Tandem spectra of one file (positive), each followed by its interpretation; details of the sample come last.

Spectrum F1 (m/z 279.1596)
strong (>30%): 149.023 [C8H5O3+]
medium (5-30%): 121.029 [C7H5O2+] 205.086 [C12H13O3+ loss of C4H10O] 279.159 [C16H23O4+ (precursor)]
weak (<5%): 149.822
-> Ion C16H23O4+, likely [M+H]+ of C16H22O4; structure open. Likely class: Benzene and substituted derivatives. Estimated probability 0.97. Eluted at 9.0 min.
Possible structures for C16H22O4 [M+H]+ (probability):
  Octyl hydrogen phthalate, CCCCCCCCOC(=O)c1ccccc1C(=O)O (0.44)
  Dibutyl phthalate, CCCCOC(=O)c1ccccc1C(=O)OCCCC (0.12)
  Diisobutyl phthalate, CC(C)COC(=O)c1ccccc1C(=O)OCC(C)C (0.04)
  something else (0.40)

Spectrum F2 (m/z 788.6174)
strong (>30%): 788.616 [C44H87NO8P+ (precursor)]
medium (5-30%): 149.022 184.073 [C5H15NO4P+]
weak (<5%): 205.084 265.144 [C15H21O4+] 603.539
-> [M+H]+ of PC 36:1, C44H86NO8P (rule-based lipid annotation). Sum composition; the individual chains are not resolved. Eluted at 9.7 min.

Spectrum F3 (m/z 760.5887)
strong (>30%): 184.074 [C5H15NO4P+] 760.589 [C42H83NO8P+ (precursor)]
medium (5-30%): 149.023 [C8H5O3+] 150.026 151.029 393.295
weak (<5%): 167.033 [C8H7O4+] 168.035 169.038 205.013 280.166 [C12H27NO4P+] 281.165 393.207 742.728
-> Level 3: PC 34:1 | C42H82NO8P | [M+H]+. Eluted at 9.9 min.

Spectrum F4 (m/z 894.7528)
strong (>30%): 894.759 [C57H100NO6+ (precursor)]
medium (5-30%): 495.441 [C31H59O4+] 523.472 [C33H63O4+] 549.489 [C35H65O4+] 551.505 [C35H67O4+] 621.489 [C41H65O4+] 623.506 [C41H67O4+] 768.709 [C47H94NO6+] 877.730 [C57H97O6+ loss of NH3]
weak (<5%): 311.238 [C22H31O+] 579.537 [C37H71O4+] 627.535 [C41H71O4+] 768.555 859.714 [C57H95O5+ loss of H2O + NH3]
-> The ion is C57H100NO6+. Likely class: Glycerolipids. Estimated probability 0.99. Eluted at 10.0 min.

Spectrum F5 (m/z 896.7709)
strong (>30%): 896.774 [C57H102NO6+ (precursor)]
medium (5-30%): 549.488 [C35H65O4+] 597.488 [C39H65O4+] 599.505 [C39H67O4+] 601.521 [C39H69O4+] 879.749 [C57H99O6+ loss of NH3] 894.761
weak (<5%): 550.494 551.502 [C35H67O4+] 621.493 623.507 [C41H67O4+] 625.517 [C41H69O4+] 861.738 [C57H97O5+ loss of H2O + NH3] 877.738
-> The ion is C57H102NO6+. Likely class: Glycerolipids. Estimated probability 1.00. Eluted at 10.0 min.

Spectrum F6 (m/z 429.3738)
strong (>30%): 429.374 [C29H49O2+ (precursor)]
medium (5-30%): 165.090 [C10H13O2+]
weak (<5%): 137.097 [C9H13O+] 149.095 [C10H13O+] 163.110 177.090 191.105 205.123 [C13H17O2+] 219.137 [C14H19O2+] 233.153 [C15H21O2+] 371.165 383.333 [C27H43O+ loss of C2H6O] 401.345 411.364 [C29H47O+ loss of H2O]
-> The ion is C29H49O2+. Likely class: Prenol lipids. Estimated probability 0.99. Eluted at 11.6 min.
Possible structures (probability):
  Cc1c(C)c2c(c(C)c1O)C=CC(C)(CCCC(C)CCCC(C)CCCC(C)C)O2 as [M+H]+ (0.12)
  Tocopherylquinone, CC1=C(C)C(=O)C(CCC(C)(O)CCCC(C)CCCC(C)CCCC(C)C)=C(C)C1=O as [M+H-H2O]+ (0.09)
  Cc1c(C)c2c(c(C)c1O)CCC(C)(CCCC(C)CCCC(C)CCCC(C)(C)O)O2 as [M+H-H2O]+ (0.04)
  13-hydroxy-alpha-tocopherol, Cc1c(C)c2c(c(C)c1O)CCC(C)(CCCC(C)CCCC(C)CCCC(C)CO)O2 as [M+H-H2O]+ (0.03)
  something else (0.72)

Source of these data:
Run type: pooled QC
Title: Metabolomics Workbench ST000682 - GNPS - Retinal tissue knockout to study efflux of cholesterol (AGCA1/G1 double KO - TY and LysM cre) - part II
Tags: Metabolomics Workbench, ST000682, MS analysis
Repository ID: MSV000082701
